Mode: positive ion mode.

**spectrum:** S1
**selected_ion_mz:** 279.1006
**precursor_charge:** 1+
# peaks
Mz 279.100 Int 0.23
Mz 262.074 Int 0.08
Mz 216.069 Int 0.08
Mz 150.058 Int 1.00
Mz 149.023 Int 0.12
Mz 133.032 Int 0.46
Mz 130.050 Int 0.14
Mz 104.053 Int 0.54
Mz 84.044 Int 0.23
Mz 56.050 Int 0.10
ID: Assigned ions: 150.058 C5H12NO2S+, 133.032 C5H9O2S+, 104.053 C4H10NS+, 84.044 C4H6NO+. Putatively gamma-Glutamylmethionine (C10H18N2O5S, [M+H]+): CSCCC(N=C(O)CCC(N)C(=O)O)C(=O)O. Eluted at 38 s.

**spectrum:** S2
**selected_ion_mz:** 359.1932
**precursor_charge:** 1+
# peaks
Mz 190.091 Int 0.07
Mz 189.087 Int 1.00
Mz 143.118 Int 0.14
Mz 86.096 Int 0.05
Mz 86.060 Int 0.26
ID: Fragment formulas: 189.087 C7H13N2O4+, 143.118 C7H15N2O+, 86.096 C5H12N+, 86.060 C4H8NO+. Ion C15H27N4O6+, likely [M+H]+ of C15H26N4O6; structure open. Estimated probability 1.00. Eluted at 44 s.
Chance of each structure for C15H26N4O6 [M+H]+: CC(C)CC(NC(=O)CN)C(=O)N1CC(O)CC1C(=O)NCC(=O)O (in silico) (0.10); CCC(C)C(NC(=O)CN)C(=O)N1CC(O)CC1C(=O)NCC(=O)O (in silico) (0.04); none of these (0.86)

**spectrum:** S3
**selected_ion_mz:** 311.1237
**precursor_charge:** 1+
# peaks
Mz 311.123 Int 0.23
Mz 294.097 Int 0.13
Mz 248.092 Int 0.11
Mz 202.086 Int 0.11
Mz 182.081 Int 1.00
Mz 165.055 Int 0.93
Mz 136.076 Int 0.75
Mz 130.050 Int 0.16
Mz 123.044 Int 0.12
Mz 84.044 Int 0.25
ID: Marker ions: 136.076 tyrosine immonium. Level 2: Glutamyltyrosine | C14H18N2O6 | [M+H]+ | NC(CCC(O)=NC(Cc1ccc(O)cc1)C(=O)O)C(=O)O. Eluted at 44 s.

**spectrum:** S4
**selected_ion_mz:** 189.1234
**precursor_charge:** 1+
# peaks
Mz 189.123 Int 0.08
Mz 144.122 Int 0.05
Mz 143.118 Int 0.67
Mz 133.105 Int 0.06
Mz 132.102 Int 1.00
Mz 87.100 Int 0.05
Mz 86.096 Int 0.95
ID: Peaks explained: 132.102 C6H14NO2+, 86.096 C5H12N+. Ion C8H17N2O3+, likely [M+H]+ of C8H16N2O3; structure open. Estimated probability 0.97. Eluted at 49 s.
Chance of each structure for C8H16N2O3 [M+H]+: Gly-Ile, CCC(C)C(NC(=O)CN)C(=O)O (0.15); Gly-Leu, CC(C)CC(NC(=O)CN)C(=O)O (0.12); none of these (0.73)

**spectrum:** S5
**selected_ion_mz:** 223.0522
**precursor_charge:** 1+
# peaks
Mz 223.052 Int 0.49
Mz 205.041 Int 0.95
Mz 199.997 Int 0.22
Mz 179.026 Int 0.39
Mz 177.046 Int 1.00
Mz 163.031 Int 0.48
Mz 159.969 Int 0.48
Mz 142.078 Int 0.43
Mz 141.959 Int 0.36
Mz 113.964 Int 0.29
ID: Composition C12H12ClO2+; not identified further. This ion alone may not settle the call. Estimated probability 0.93. Eluted at 54 s.

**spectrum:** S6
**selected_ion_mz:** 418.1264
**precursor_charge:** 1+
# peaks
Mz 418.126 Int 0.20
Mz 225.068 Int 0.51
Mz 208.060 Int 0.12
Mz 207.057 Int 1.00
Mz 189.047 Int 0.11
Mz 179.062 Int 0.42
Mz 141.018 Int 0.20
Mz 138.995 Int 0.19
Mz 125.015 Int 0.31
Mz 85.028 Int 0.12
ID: Assigned ions: 225.068 C12H14ClO2+, 207.057 C12H12ClO+, 179.062 C11H12Cl+, 141.018 C6H5O4+, 138.995 C7H4ClO+, 125.015 C7H6Cl+. Ion C18H25ClNO8+, likely [M+NH4]+ of C18H21ClO8; structure open. Likely class: Organooxygen compounds. Estimated probability 0.99. Eluted at 58 s.
Chance of each structure for C18H21ClO8 [M+NH4]+: O=C(O)C1OC(OC2(c3ccccc3Cl)CCCCC2=O)C(O)C(O)C1O (in silico) (0.18); none of these (0.82)

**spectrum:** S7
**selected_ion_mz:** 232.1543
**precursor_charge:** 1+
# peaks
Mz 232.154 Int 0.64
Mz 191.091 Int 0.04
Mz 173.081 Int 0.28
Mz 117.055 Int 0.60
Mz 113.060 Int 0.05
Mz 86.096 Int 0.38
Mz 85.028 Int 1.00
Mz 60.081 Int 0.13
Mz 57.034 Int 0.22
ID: Fragment formulas: 173.081 C8H13O4+, 117.055 C5H9O3+, 86.096 C5H12N+, 85.028 C4H5O2+, 60.081 C3H10N+, 57.034 C3H5O+. CAR 4:0, C11H21NO4, [M+H]+; acylcarnitine by its class-specific fragments. Eluted at 60 s.

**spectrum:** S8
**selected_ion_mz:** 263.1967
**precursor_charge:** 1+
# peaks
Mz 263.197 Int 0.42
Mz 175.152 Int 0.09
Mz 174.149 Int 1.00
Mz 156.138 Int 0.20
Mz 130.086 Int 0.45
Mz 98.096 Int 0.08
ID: Main product ions: 174.149 C9H20NO2+, 156.138 C9H18NO+, 130.086 C6H12NO2+, 98.096 C6H12N+. Ion C12H27N2O4+, likely [M+H]+ of C12H26N2O4; structure open. Estimated probability 0.97. Eluted at 62 s.

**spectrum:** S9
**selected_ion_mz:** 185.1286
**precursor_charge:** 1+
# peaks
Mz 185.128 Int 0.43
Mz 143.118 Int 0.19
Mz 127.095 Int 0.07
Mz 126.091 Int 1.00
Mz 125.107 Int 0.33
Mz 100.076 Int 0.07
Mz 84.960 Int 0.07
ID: Peaks explained: 143.118 C7H15N2O+, 126.091 C7H12NO+, 125.107 C7H13N2+. Composition C9H17N2O2+; not identified further. Estimated probability 1.00. Eluted at 67 s.

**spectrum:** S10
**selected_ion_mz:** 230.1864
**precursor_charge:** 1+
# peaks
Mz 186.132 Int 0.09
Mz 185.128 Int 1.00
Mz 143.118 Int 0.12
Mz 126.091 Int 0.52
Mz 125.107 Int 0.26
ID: Assigned ions: 185.128 C9H17N2O2+, 143.118 C7H15N2O+, 126.091 C7H12NO+, 125.107 C7H13N2+. Composition C11H24N3O2+; not identified further. Estimated probability 0.98. Eluted at 67 s.

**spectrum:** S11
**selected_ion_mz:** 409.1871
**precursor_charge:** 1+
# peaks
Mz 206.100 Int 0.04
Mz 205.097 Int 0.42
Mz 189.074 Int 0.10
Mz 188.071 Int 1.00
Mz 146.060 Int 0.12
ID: Assigned ions: 205.097 C11H13N2O2+, 188.071 C11H10NO2+, 146.060 C9H8NO+. Composition C22H25N4O4+; not identified further. Likely class: Indoles and derivatives. Estimated probability 0.99. Eluted at 79 s.
Chance of each structure for C11H12N2O2 [2M+H]+: Tryptophan, NC(Cc1c[nH]c2ccccc12)C(=O)O (0.30); none of these (0.70)

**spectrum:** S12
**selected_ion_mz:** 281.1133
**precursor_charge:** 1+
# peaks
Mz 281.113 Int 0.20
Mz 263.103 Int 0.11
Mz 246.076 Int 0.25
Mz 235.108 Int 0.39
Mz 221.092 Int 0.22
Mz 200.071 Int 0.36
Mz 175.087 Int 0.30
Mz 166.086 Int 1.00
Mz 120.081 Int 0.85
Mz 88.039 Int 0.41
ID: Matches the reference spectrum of Asp-Phe. Formula C13H16N2O5, ion [M+H]+, structure NC(CC(=O)O)C(O)=NC(Cc1ccccc1)C(=O)O. Eluted at 82 s.

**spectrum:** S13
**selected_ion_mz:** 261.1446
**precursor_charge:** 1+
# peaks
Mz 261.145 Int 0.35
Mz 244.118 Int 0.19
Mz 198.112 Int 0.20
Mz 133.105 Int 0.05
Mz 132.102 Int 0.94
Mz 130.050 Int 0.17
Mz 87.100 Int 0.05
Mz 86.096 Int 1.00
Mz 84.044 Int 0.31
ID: Level 2: gamma-Glutamylleucine | C11H20N2O5 | [M+H]+ | CC(C)CC(NC(=O)CCC(N)C(=O)O)C(=O)O Stereochemistry is not determined. Eluted at 85 s.

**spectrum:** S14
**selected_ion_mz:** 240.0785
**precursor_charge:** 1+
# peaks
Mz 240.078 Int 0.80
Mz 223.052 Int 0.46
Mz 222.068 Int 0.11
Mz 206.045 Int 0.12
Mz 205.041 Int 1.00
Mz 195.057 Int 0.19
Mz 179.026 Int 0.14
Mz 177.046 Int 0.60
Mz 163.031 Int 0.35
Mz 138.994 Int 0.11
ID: Assigned ions: 223.052 C12H12ClO2+, 205.041 C12H10ClO+, 177.046 C11H10Cl+, 163.031 C10H8Cl+. Ion C12H15ClNO2+, likely [M+H]+ of C12H14ClNO2; structure open. Estimated probability 0.96. Eluted at 88 s.
Chance of each structure for C12H14ClNO2 [M+H]+: Hydroxynorketamine, NC1(c2ccccc2Cl)CCCC(O)C1=O (0.51); 2-amino-2-(2-chlorophenyl)-5-hydroxycyclohexan-1-one, NC1(c2ccccc2Cl)CCC(O)CC1=O (0.05); none of these (0.44)

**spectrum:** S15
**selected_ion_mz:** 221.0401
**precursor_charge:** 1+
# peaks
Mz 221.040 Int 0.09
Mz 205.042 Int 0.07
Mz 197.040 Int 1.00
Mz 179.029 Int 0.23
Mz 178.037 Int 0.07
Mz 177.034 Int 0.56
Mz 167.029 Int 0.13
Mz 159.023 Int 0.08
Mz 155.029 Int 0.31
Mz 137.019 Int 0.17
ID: Not annotated. Eluted at 89 s.

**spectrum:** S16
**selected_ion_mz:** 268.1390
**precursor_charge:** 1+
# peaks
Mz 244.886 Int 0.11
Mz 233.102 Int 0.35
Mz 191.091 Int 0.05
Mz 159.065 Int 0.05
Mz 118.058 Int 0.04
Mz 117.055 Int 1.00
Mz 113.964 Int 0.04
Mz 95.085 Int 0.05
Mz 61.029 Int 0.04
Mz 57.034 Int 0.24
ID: Fragment formulas: 233.102 C10H17O6+, 117.055 C5H9O3+, 57.034 C3H5O+. Ion C10H22NO7+, likely [M+NH4]+ of C10H18O7; structure open. Estimated probability 0.99. Eluted at 93 s.
Chance of each structure for C10H18O7 [M+NH4]+: CC(=O)OCC(CO)OC(CO)COC(C)=O (0.15); [3-(3-acetyloxy-2-hydroxypropoxy)-2-hydroxypropyl] acetate, CC(=O)OCC(O)COCC(O)COC(C)=O (0.05); CC(=O)OC(CO)COCC(CO)OC(C)=O (0.05); [3-(2-acetyloxy-3-hydroxypropoxy)-2-hydroxypropyl] acetate, CC(=O)OCC(O)COCC(CO)OC(C)=O (0.04); none of these (0.71)

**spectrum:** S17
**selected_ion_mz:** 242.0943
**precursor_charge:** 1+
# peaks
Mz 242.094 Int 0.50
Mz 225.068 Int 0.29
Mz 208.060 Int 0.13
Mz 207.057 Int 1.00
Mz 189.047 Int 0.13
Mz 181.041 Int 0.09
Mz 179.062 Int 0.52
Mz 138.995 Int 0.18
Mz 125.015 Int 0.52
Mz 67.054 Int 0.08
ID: Fragments: 225.068 C12H14ClO2+, 207.057 C12H12ClO+, 179.062 C11H12Cl+, 125.015 C7H6Cl+. Ion C12H17ClNO2+, likely [M+NH4]+ of C12H13ClO2; structure open. Estimated probability 0.98. Eluted at 94 s.
Chance of each structure for C12H13ClO2 [M+NH4]+: 2-(2-chlorophenyl)-2-hydroxycyclohexan-1-one, O=C1CCCCC1(O)c1ccccc1Cl (0.18); none of these (0.82)

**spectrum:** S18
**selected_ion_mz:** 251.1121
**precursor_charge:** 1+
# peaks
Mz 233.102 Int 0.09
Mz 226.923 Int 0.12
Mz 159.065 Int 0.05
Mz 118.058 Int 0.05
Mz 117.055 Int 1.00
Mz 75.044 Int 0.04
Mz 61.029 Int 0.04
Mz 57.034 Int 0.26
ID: Fragment formulas: 233.102 C10H17O6+, 117.055 C5H9O3+, 57.034 C3H5O+. Ion C10H19O7+, likely [M+H]+ of C10H18O7; structure open. Estimated probability 0.99. Eluted at 107 s.
Chance of each structure for C10H18O7 [M+H]+: CC(=O)OCC(CO)OC(CO)COC(C)=O (0.18); [2-acetyloxy-3-(2,3-dihydroxypropoxy)propyl] acetate, CC(=O)OCC(COCC(O)CO)OC(C)=O (0.10); CC(=O)OC(CO)COCC(CO)OC(C)=O (0.06); [3-(2-acetyloxy-3-hydroxypropoxy)-2-hydroxypropyl] acetate, CC(=O)OCC(O)COCC(CO)OC(C)=O (0.05); [3-(3-acetyloxy-2-hydroxypropoxy)-2-hydroxypropyl] acetate, CC(=O)OCC(O)COCC(O)COC(C)=O (0.05); none of these (0.56)

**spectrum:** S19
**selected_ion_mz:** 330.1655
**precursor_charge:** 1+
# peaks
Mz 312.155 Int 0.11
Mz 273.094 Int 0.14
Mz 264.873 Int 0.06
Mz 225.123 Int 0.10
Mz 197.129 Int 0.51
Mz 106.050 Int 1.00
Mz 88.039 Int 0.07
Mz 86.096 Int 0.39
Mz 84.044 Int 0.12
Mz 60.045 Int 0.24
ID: Main product ions: 197.129 C10H17N2O2+, 106.050 C3H8NO3+, 86.096 C5H12N+. Composition C14H24N3O6+; not identified further. Estimated probability 1.00. Eluted at 119 s.
Chance of each structure: Glu-Leu-Ser, CC(C)CC(NC(=O)C(N)CCC(=O)O)C(=O)NC(CO)C(=O)O as [M+H-H2O]+ (0.12); CC(C)CC(NC(=O)C1CCC(=O)N1)C(=O)NC(CO)C(=O)O as [M+H]+ (in silico) (0.07); Glu-Ile-Ser, CCC(C)C(NC(=O)C(N)CCC(=O)O)C(=O)NC(CO)C(=O)O as [M+H-H2O]+ (0.04); none of these (0.77)

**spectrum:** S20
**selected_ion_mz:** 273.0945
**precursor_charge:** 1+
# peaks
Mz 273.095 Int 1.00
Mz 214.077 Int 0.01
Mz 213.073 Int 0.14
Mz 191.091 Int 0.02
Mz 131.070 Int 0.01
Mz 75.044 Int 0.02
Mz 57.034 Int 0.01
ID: Assigned ions: 213.073 C8H14NaO5+, 191.091 C8H15O5+, 131.070 C6H11O3+, 75.044 C3H7O2+. Ion C10H18NaO7+, likely [M+Na]+ of C10H18O7; structure open. Estimated probability 0.99. Eluted at 126 s.
Chance of each structure for C10H18O7 [M+Na]+: [2-acetyloxy-3-(2,3-dihydroxypropoxy)propyl] acetate, CC(=O)OCC(COCC(O)CO)OC(C)=O (0.27); [3-(3-acetyloxy-2-hydroxypropoxy)-2-hydroxypropyl] acetate, CC(=O)OCC(O)COCC(O)COC(C)=O (0.13); CC(=O)OCC(COC(CO)CO)OC(C)=O (in silico) (0.06); CC(=O)OCC(CO)OC(CO)COC(C)=O (0.05); [3-(2-acetyloxy-3-hydroxypropoxy)-2-hydroxypropyl] acetate, CC(=O)OCC(O)COCC(CO)OC(C)=O (0.03); none of these (0.46)

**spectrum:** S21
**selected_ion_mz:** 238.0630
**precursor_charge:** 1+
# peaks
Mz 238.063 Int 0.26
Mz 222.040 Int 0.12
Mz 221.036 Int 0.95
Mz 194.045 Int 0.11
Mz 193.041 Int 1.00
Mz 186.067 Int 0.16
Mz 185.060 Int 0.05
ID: Main product ions: 221.036 C12H10ClO2+, 193.041 C11H10ClO+. Composition C12H13ClNO2+; not identified further. Estimated probability 0.95. Eluted at 126 s.

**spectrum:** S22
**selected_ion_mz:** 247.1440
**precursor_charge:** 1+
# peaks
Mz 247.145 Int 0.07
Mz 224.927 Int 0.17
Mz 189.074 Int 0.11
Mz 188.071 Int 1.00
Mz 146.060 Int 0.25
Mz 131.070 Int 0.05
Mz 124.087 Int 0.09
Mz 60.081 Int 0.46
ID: Losses: C3H9N (trimethylamine) to 188.071. Marker ions: 60.081 protonated trimethylamine. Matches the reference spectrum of Hypaphorine. Formula C14H18N2O2, ion [M+H]+, structure C[N+](C)(C)C(Cc1c[nH]c2ccccc12)C(=O)[O-]. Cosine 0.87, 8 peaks. Eluted at 128 s.

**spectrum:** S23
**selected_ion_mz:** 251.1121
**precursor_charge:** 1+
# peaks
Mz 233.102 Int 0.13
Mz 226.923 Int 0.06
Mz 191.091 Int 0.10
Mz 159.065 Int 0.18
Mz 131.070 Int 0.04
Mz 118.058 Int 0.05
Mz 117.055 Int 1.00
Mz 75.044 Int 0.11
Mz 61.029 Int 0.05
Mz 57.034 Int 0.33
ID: Fragment formulas: 233.102 C10H17O6+, 159.065 C7H11O4+, 117.055 C5H9O3+, 57.034 C3H5O+. Ion C10H19O7+, likely [M+H]+ of C10H18O7; structure open. Estimated probability 1.00. Eluted at 131 s.
Chance of each structure for C10H18O7 [M+H]+: CC(=O)OCC(CO)OC(CO)COC(C)=O (0.18); [2-acetyloxy-3-(2,3-dihydroxypropoxy)propyl] acetate, CC(=O)OCC(COCC(O)CO)OC(C)=O (0.10); CC(=O)OC(CO)COCC(CO)OC(C)=O (0.06); [3-(2-acetyloxy-3-hydroxypropoxy)-2-hydroxypropyl] acetate, CC(=O)OCC(O)COCC(CO)OC(C)=O (0.05); [3-(3-acetyloxy-2-hydroxypropoxy)-2-hydroxypropyl] acetate, CC(=O)OCC(O)COCC(O)COC(C)=O (0.05); none of these (0.56)

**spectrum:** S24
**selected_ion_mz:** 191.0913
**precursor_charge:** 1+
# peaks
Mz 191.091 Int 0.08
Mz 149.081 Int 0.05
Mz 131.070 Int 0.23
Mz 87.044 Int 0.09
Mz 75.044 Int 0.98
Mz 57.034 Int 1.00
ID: Fragments: 75.044 C3H7O2+, 57.034 C3H5O+. Composition C8H15O5+; not identified further. Possibly formed in the source. Estimated probability 0.99. Eluted at 140 s.

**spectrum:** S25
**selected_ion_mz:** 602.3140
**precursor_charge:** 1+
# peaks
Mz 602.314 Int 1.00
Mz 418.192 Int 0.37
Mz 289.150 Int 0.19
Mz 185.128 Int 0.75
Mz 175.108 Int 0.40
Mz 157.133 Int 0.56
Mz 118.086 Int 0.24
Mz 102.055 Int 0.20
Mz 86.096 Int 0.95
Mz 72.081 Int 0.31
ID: Assigned ions: 185.128 C9H17N2O2+, 175.108 C7H15N2O3+, 157.133 C8H17N2O+, 86.096 C5H12N+. Ion C25H44N7O10+, likely [M+H]+ of C25H43N7O10; structure open. Estimated probability 0.98. Eluted at 146 s.
Chance of each structure for C25H43N7O10 [M+H]+: CC(C)CC(N)C(=O)NC(C)C(=O)NC(CCC(=O)O)C(=O)NCC(=O)NCC(=O)NCC(=O)NC(C(=O)O)C(C)C (in silico) (0.11); none of these (0.89)

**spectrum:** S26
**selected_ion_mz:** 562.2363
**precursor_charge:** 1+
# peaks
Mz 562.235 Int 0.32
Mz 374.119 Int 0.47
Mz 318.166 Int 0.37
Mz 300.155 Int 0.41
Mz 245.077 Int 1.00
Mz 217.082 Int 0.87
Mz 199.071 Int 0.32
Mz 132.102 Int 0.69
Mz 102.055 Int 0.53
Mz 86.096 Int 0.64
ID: Main product ions: 374.119 C14H20N3O9+, 245.077 C9H13N2O6+, 217.082 C8H13N2O5+, 132.102 C6H14NO2+, 102.055 C4H8NO2+, 86.096 C5H12N+. Ion C22H36N5O12+, likely [M+H]+ of C22H35N5O12; structure open. Estimated probability 1.00. Eluted at 147 s.

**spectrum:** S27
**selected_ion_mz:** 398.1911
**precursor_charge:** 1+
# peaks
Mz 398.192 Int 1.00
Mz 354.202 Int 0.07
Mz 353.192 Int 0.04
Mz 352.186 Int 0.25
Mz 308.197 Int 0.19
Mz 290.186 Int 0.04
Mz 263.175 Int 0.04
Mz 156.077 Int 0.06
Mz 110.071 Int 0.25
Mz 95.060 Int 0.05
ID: Fragment formulas: 354.202 C17H28N3O5+, 352.186 C17H26N3O5+, 308.197 C16H26N3O3+, 110.071 C5H8N3+. Ion C18H28N3O7+, likely [M+H]+ of C18H27N3O7; structure open. Estimated probability 0.90. Eluted at 150 s.
Chance of each structure for C18H27N3O7 [M+H]+: O=C(CCCCCCCCC(C(=O)O)C(=O)O)NC(Cc1cnc[nH]1)C(=O)O (in silico) (0.17); none of these (0.83)

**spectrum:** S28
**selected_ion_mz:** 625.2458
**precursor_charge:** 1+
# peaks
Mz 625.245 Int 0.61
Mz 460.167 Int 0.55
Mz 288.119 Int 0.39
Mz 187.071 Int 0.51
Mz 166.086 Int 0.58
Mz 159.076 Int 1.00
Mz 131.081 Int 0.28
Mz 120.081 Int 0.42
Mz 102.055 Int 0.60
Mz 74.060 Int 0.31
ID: Ion C26H37N6O12+, likely [M+H]+ of C26H36N6O12; structure open. Estimated probability 0.99. Eluted at 154 s.
Chance of each structure for C26H36N6O12 [M+H]+: CC(O)C(N)C(=O)NCC(=O)NC(CCC(=O)O)C(=O)NCC(=O)NC(CC(=O)O)C(=O)NC(Cc1ccccc1)C(=O)O (in silico) (0.17); none of these (0.83)

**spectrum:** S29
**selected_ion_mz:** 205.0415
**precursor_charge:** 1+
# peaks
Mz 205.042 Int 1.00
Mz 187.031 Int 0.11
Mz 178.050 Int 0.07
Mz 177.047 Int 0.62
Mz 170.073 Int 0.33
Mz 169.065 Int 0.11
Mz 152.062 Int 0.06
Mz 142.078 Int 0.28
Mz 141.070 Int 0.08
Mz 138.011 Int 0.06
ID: Fragments: 187.031 C12H8Cl+, 177.047 C11H10Cl+, 169.065 C12H9O+, 141.070 C11H9+. Composition C12H10ClO+; not identified further. Estimated probability 0.99. Eluted at 156 s.

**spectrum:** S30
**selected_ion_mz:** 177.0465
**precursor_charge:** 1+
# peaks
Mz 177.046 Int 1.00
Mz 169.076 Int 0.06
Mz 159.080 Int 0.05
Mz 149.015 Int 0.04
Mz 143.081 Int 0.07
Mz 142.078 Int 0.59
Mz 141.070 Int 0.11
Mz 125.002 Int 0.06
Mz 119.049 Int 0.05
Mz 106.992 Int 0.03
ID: Composition C11H10Cl+; not identified further. Possibly formed in the source. Estimated probability 0.97. Eluted at 157 s.

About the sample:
Source: Baboon
Instrument: Q Exactive
Preparation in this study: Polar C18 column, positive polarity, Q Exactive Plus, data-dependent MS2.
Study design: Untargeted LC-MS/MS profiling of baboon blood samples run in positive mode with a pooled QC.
Material: blood
Method: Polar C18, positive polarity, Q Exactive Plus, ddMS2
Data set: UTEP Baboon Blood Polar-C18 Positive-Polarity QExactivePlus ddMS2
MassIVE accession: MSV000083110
